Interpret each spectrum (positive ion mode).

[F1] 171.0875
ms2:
  55.0546: 252  # C4H7+ loss of C2H4N4O2
  72.0444: 2192  # C3H6NO+ loss of C3H5N3O
  83.0854: 511
  84.0809: 133
  89.0709: 4848  # C3H9N2O+ loss of C3H2N2O
  97.0076: 767
  102.0661: 511  # C3H8N3O+ loss of C3H3NO
  111.0635: 222
  120.0236: 287
  130.0081: 723
  141.9703: 139
  148.0186: 1514
  154.0615: 161
  155.0562: 319  # C5H7N4O2+ loss of CH4
  156.0641: 5727  # C5H8N4O2+•
  171.0876: 9999  # C6H11N4O2+ precursor
Result: The ion is C6H11N4O2+. (p = 1.00). tR 7.1 min.

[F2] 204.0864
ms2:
  53.9693: 263
  60.0446: 3217  # C2H6NO+ loss of C6H8O4
  68.0533: 373
  84.0444: 3364  # C4H6NO+ loss of C4H8O4
  85.1196: 289
  86.0593: 345
  96.0444: 1186  # C5H6NO+ loss of C3H8O4
  97.0284: 711  # C5H5O2+ loss of C3H9NO3
  98.0602: 1194  # C5H8NO+ loss of C3H6O4
  99.0436: 389
  108.0449: 371  # C6H6NO+ loss of C2H8O4
  114.0553: 746
  116.0705: 572
  126.0549: 9999  # C6H8NO2+ loss of C2H6O3
  127.0392: 554  # C6H7O3+ loss of C2H7NO2
  138.0550: 6489  # C7H8NO2+ loss of CH6O3
  140.0705: 332
  142.1728: 357
  144.0655: 5795  # C6H10NO3+ loss of C2H4O2
  158.1179: 2802
  162.0758: 931
  168.0655: 1815  # C8H10NO3+ loss of 2 H2O
  181.0105: 475
  186.0758: 2220  # C8H12NO4+ loss of H2O
  204.0856: 3598  # C8H14NO5+ precursor
Result: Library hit: N-acetylglucosamine; C8H15NO6; [M+H-H2O]+; CC(=O)NC1C(O)OC(CO)C(O)C1O. The isomer N-Acetyl-D-Mannosamine (CC(=O)NC(C=O)C(O)C(O)C(O)CO) fits about as well. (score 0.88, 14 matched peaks). tR 7.1 min.

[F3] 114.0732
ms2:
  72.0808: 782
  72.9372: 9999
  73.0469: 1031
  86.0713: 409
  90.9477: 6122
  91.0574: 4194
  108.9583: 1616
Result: Not annotated. tR 7.7 min.

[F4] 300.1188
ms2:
  70.0652: 3337  # C4H8N+
  85.0284: 255
  88.0392: 1043  # C3H6NO2+
  116.0706: 9999  # C5H10NO2+ loss of C7H8N2O4
  157.0606: 240
  173.0921: 1710  # C7H13N2O3+ loss of C5H5NO3
  185.0563: 446  # C7H9N2O4+ loss of C5H9NO2
  213.0440: 3032
  237.0439: 3166
  272.0709: 319
  282.0660: 815
Result: Ion C12H18N3O6+, likely [M+H]+ of C12H17N3O6; structure open. (p = 0.92). tR 7.7 min.

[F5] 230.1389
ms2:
  60.0810: 983  # C3H10N+ loss of C8H10O4
  69.0336: 826  # C4H5O+ loss of C7H15NO3
  85.0284: 9999  # C4H5O2+ loss of C7H15NO2
  87.0441: 224
  127.0328: 224
  144.1019: 238
  171.0651: 4074  # C8H11O4+ loss of C3H9N
  186.1054: 294
  230.1385: 6039  # C11H20NO4+ precursor
Result: Lipid: CAR 4:1 (C11H19NO4, [M+H]+). The chain is known only by its carbons and double bonds. tR 7.5 min.

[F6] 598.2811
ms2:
  60.0447: 521  # C2H6NO+
  74.0600: 773  # C3H8NO+
  84.0445: 563  # C4H6NO+
  92.0792: 312
  126.0550: 7358  # C6H8NO2+
  132.1018: 490  # C6H14NO2+
  138.0547: 1614  # C7H8NO2+
  144.0655: 1791  # C6H10NO3+
  168.0657: 1214  # C8H10NO3+
  186.0762: 5722  # C8H12NO4+
  187.1442: 692  # C9H19N2O2+
  204.0867: 9999  # C8H14NO5+
  215.1388: 436  # C10H19N2O3+
  233.1494: 8007  # C10H21N2O4+
  366.1392: 3000  # C14H24NO10+
  436.2291: 284
Result: Ion C24H44N3O14+, likely [M+H]+ of C24H43N3O14; structure open. (p = 1.00). tR 7.6 min.
Candidates for C24H43N3O14 [M+H]+, with the chance of each: CCC(C)C(NC(=O)C(N)C(C)OC1OC(CO)C(O)C(OC2OC(CO)C(O)C(O)C2O)C1NC(C)=O)C(=O)O (in silico) 0.08 | CC(=O)NC1C(OC(C)C(N)C(=O)NC(CC(C)C)C(=O)O)OC(CO)C(O)C1OC1OC(CO)C(O)C(O)C1O (in silico) 0.04 | something else 0.88

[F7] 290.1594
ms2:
  60.0810: 1319  # C3H10N+
  85.0284: 2968  # C4H5O2+
  101.0597: 312
  103.0389: 126
  111.0440: 1048  # C6H7O2+ loss of C7H17NO4
  129.0546: 1809  # C6H9O3+ loss of C7H15NO3
  144.1019: 245  # C7H14NO2+ loss of C6H10O4
  147.0651: 362
  213.0757: 1750  # C10H13O5+ loss of C3H11NO
  231.0862: 2044  # C10H15O6+ loss of C3H9N
  290.1595: 9999  # C13H24NO6+ precursor
Result: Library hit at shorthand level: CAR 6:1;O2 | C13H23NO6 | [M+H]+. The places of the oxygens and of any double bond are not determined. Belongs to acylcarnitine. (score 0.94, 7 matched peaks). tR 7.5 min.

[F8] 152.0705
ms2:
  59.0733: 270
  67.8977: 144
  78.0340: 204  # C5H4N+ loss of C3H6O2
  106.0289: 468  # C6H4NO+ loss of C2H6O
  107.0490: 233  # C7H7O+ loss of CH3NO
  107.9599: 318
  110.0600: 4990  # C6H8NO+ loss of C2H2O
  111.0441: 248  # C6H7O2+ loss of C2H3N
  124.0393: 343  # C6H6NO2+ loss of C2H4
  124.0760: 480  # C7H10NO+ loss of CO
  134.0602: 251  # C8H8NO+ loss of H2O
  152.0706: 9999  # C8H10NO2+ precursor
Result: The ion is C8H10NO2+. (p = 1.00). tR 7.3 min.

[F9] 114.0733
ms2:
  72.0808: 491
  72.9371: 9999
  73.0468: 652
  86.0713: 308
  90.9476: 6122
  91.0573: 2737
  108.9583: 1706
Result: No annotation. tR 7.3 min.

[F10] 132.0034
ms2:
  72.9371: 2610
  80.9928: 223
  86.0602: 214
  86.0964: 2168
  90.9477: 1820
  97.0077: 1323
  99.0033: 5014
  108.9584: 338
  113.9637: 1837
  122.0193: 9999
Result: Unknown. tR 7.7 min.

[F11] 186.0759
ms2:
  60.0448: 1132  # C2H6NO+ loss of C6H6O3
  67.8881: 382
  70.0652: 743  # C4H8N+ loss of C4H4O4
  81.0331: 470  # C5H5O+ loss of C3H7NO3
  84.0444: 1442  # C4H6NO+ loss of C4H6O3
  85.0286: 859  # C4H5O2+ loss of C4H7NO2
  96.0444: 1333  # C5H6NO+ loss of C3H6O3
  97.0285: 643  # C5H5O2+ loss of C3H7NO2
  98.0600: 1996  # C5H8NO+ loss of C3H4O3
  106.0647: 591  # C7H8N+ loss of CH4O4
  108.0447: 578  # C6H6NO+ loss of C2H6O3
  114.0550: 921  # C5H8NO2+ loss of C3H4O2
  124.0391: 698  # C6H6NO2+ loss of C2H6O2
  126.0550: 9999  # C6H8NO2+ loss of C2H4O2
  127.0389: 580  # C6H7O3+ loss of C2H5NO
  138.0550: 3384  # C7H8NO2+ loss of CH4O2
  140.0708: 1778  # C7H10NO2+ loss of CH2O2
  144.0654: 6027  # C6H10NO3+ loss of C2H2O
  168.0658: 1934  # C8H10NO3+ loss of H2O
  186.0761: 7677  # C8H12NO4+ precursor
Result: The ion is C8H12NO4+. May be an in-source fragment. (p = 1.00). tR 7.2 min.

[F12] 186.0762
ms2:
  55.0547: 623  # C4H7+ loss of C4H5NO4
  60.0446: 783  # C2H6NO+ loss of C6H6O3
  69.0336: 1202  # C4H5O+ loss of C4H7NO3
  76.0393: 745  # C2H6NO2+ loss of C6H6O2
  84.0444: 2140  # C4H6NO+ loss of C4H6O3
  85.0284: 821  # C4H5O2+ loss of C4H7NO2
  86.0600: 994  # C4H8NO+ loss of C4H4O3
  96.0444: 1090  # C5H6NO+ loss of C3H6O3
  97.0648: 6869  # C6H9O+ loss of C2H3NO3
  98.0601: 1241  # C5H8NO+ loss of C3H4O3
  101.0596: 576  # C5H9O2+ loss of C3H3NO2
  111.0442: 1385  # C6H7O2+ loss of C2H5NO2
  112.0759: 1334  # C6H10NO+ loss of C2H2O3
  114.0551: 1162  # C5H8NO2+ loss of C3H4O2
  122.0602: 787  # C7H8NO+ loss of CH2O2 + H2O
  124.0393: 788  # C6H6NO2+ loss of C2H6O2
  126.0550: 9999  # C6H8NO2+ loss of C2H4O2
  129.0547: 1858  # C6H9O3+ loss of C2H3NO
  138.0548: 1636  # C7H8NO2+ loss of CH4O2
  140.0706: 4436  # C7H10NO2+ loss of CH2O2
  144.0657: 5683  # C6H10NO3+ loss of C2H2O
  144.0804: 1462
  147.0653: 879  # C6H11O4+ loss of C2HN
  158.0813: 2749  # C7H12NO3+ loss of CO
  158.0962: 1637
  168.0658: 5766  # C8H10NO3+ loss of H2O
  168.0802: 961
  186.0760: 6396  # C8H12NO4+ precursor
Result: The ion is C8H12NO4+. (p = 1.00). tR 7.3 min.

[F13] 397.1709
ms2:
  70.0652: 9999  # C4H8N+
  132.0657: 587  # C5H10NO3+
  165.1023: 326
  169.0609: 266
  183.0764: 478  # C8H11N2O3+
  229.1182: 4121  # C10H17N2O4+ loss of C7H8N2O3
  238.1183: 277
  266.1133: 1774  # C12H16N3O4+ loss of C5H9NO3
  333.1547: 267
Result: Ion C17H25N4O7+, likely [M+H]+ of C17H24N4O7; structure open. (p = 0.97). tR 7.4 min.
Candidates for C17H24N4O7 [M+H]+, with the chance of each: O=C1CCC(C(=O)NCC(=O)N2CCCC2C(=O)N2CC(O)CC2C(=O)O)N1 (in silico) 0.17 | something else 0.83

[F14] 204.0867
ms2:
  60.0447: 1307  # C2H6NO+ loss of C6H8O4
  84.0444: 3476  # C4H6NO+ loss of C4H8O4
  84.0809: 220
  85.0286: 233
  88.0394: 304
  96.0441: 677  # C5H6NO+ loss of C3H8O4
  97.0286: 495  # C5H5O2+ loss of C3H9NO3
  98.0602: 591  # C5H8NO+ loss of C3H6O4
  108.0442: 248
  126.0550: 9999  # C6H8NO2+ loss of C2H6O3
  127.0389: 322
  138.0552: 2842  # C7H8NO2+ loss of CH6O3
  144.0657: 3039  # C6H10NO3+ loss of C2H4O2
  158.1176: 6098
  168.0658: 815  # C8H10NO3+ loss of 2 H2O
  186.0759: 1064  # C8H12NO4+ loss of H2O
  204.0866: 1600  # C8H14NO5+ precursor
Result: The ion is C8H14NO5+. May be an in-source fragment. (p = 1.00). tR 7.5 min.

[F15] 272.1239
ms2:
  127.0866: 1919  # C6H11N2O+ loss of C5H7NO4
  155.0815: 1493  # C7H11N2O2+ loss of C4H7NO3
  197.0921: 9999  # C9H13N2O3+ loss of C2H5NO2
  272.1240: 466  # C11H18N3O5+ precursor
Result: Ion C11H18N3O5+, likely [M+H]+ of C11H17N3O5; structure open. Likely class: Carboxylic acids and derivatives. (p = 0.97). tR 7.4 min.

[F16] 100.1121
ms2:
  55.0546: 4809  # C4H7+ loss of C2H7N
  56.0498: 460  # C3H6N+ loss of C3H8
  58.0654: 224
  58.9981: 576
  59.0494: 260
  72.0445: 347
  72.0808: 297
  77.0085: 704
  82.0139: 463
  82.0650: 250
  83.0855: 9999  # C6H11+ loss of NH3
  89.0017: 216
  95.0189: 235
  98.0073: 230
  100.1120: 3032  # C6H14N+ precursor
Result: The ion is C6H14N+. Likely class: Organonitrogen compounds. (p = 1.00). tR 7.2 min.

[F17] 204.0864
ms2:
  60.0446: 2462  # C2H6NO+ loss of C6H8O4
  84.0445: 3203  # C4H6NO+ loss of C4H8O4
  96.0443: 989  # C5H6NO+ loss of C3H8O4
  97.0286: 626  # C5H5O2+ loss of C3H9NO3
  98.0600: 1059  # C5H8NO+ loss of C3H6O4
  108.0444: 338
  126.0550: 9999  # C6H8NO2+ loss of C2H6O3
  127.0393: 561  # C6H7O3+ loss of C2H7NO2
  138.0551: 4931  # C7H8NO2+ loss of CH6O3
  140.0711: 307
  144.0656: 4941  # C6H10NO3+ loss of C2H4O2
  158.1542: 397
  168.0655: 1670  # C8H10NO3+ loss of 2 H2O
  186.0223: 730
  186.0762: 1518  # C8H12NO4+ loss of H2O
  204.0863: 1404  # C8H14NO5+ precursor
Result: The ion is C8H14NO5+. May be an in-source fragment. (p = 1.00). tR 7.4 min.

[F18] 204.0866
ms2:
  57.9719: 212
  60.0447: 2488  # C2H6NO+ loss of C6H8O4
  74.0238: 629  # C2H4NO2+ loss of C6H10O3
  84.0443: 2585  # C4H6NO+ loss of C4H8O4
  85.0280: 344
  96.0446: 1293  # C5H6NO+ loss of C3H8O4
  96.0495: 243
  97.0283: 728  # C5H5O2+ loss of C3H9NO3
  98.0601: 954  # C5H8NO+ loss of C3H6O4
  108.0447: 359
  109.0282: 235
  114.0546: 410  # C5H8NO2+ loss of C3H6O3
  126.0550: 9999  # C6H8NO2+ loss of C2H6O3
  127.0391: 424  # C6H7O3+ loss of C2H7NO2
  130.0732: 238
  131.0164: 247
  134.0597: 401
  138.0551: 7118  # C7H8NO2+ loss of CH6O3
  144.0656: 6122  # C6H10NO3+ loss of C2H4O2
  158.1540: 486
  160.0760: 761
  162.0550: 4770
  162.0760: 352
  168.0655: 1296  # C8H10NO3+ loss of 2 H2O
  186.0759: 1527  # C8H12NO4+ loss of H2O
  204.0865: 2143  # C8H14NO5+ precursor
Result: The ion is C8H14NO5+. Likely class: Organooxygen compounds. (p = 1.00). tR 7.6 min.

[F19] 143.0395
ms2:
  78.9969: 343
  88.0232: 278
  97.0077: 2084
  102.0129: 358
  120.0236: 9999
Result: Unknown. tR 7.2 min.

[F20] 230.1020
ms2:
  55.0545: 2146  # C4H7+ loss of C6H9NO5
  56.0498: 259  # C3H6N+ loss of C7H10O5
  57.0702: 447  # C4H9+ loss of C6H7NO5
  74.0236: 393  # C2H4NO2+ loss of C8H12O3
  83.0491: 9999  # C5H7O+ loss of C5H9NO4
  84.0443: 4909  # C4H6NO+ loss of C6H10O4
  85.0283: 410  # C4H5O2+ loss of C6H11NO3
  92.0806: 206
  100.0393: 211  # C4H6NO2+ loss of C6H10O3
  102.0550: 6015  # C4H8NO2+ loss of C6H8O3
  130.0499: 7631  # C5H8NO3+ loss of C5H8O2
  130.0862: 351  # C6H12NO2+ loss of C4H4O3
  144.0650: 243
  148.0604: 8837  # C5H10NO4+ loss of C5H6O
  160.0754: 211
  166.0866: 720  # C9H12NO2+ loss of CH2O2 + H2O
  170.0599: 729
  184.0608: 265
  184.0761: 370
  184.0968: 1410  # C9H14NO3+ loss of CH2O2
  188.0922: 269
  189.0507: 689
  202.0864: 273
  212.0721: 220
  212.0905: 645
  230.1022: 1372  # C10H16NO5+ precursor
Result: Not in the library, but it fragments like a known compound (CCCC=CC(=O)NC(CCC(=O)O)C(=O)O) offset by -14.0157 = -CH2. That gives C10H15NO5 ([M+H]+). Treat the relationship as a lead only. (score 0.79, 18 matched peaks). tR 7.4 min.

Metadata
Species: Homo sapiens
Material: meconium
Method: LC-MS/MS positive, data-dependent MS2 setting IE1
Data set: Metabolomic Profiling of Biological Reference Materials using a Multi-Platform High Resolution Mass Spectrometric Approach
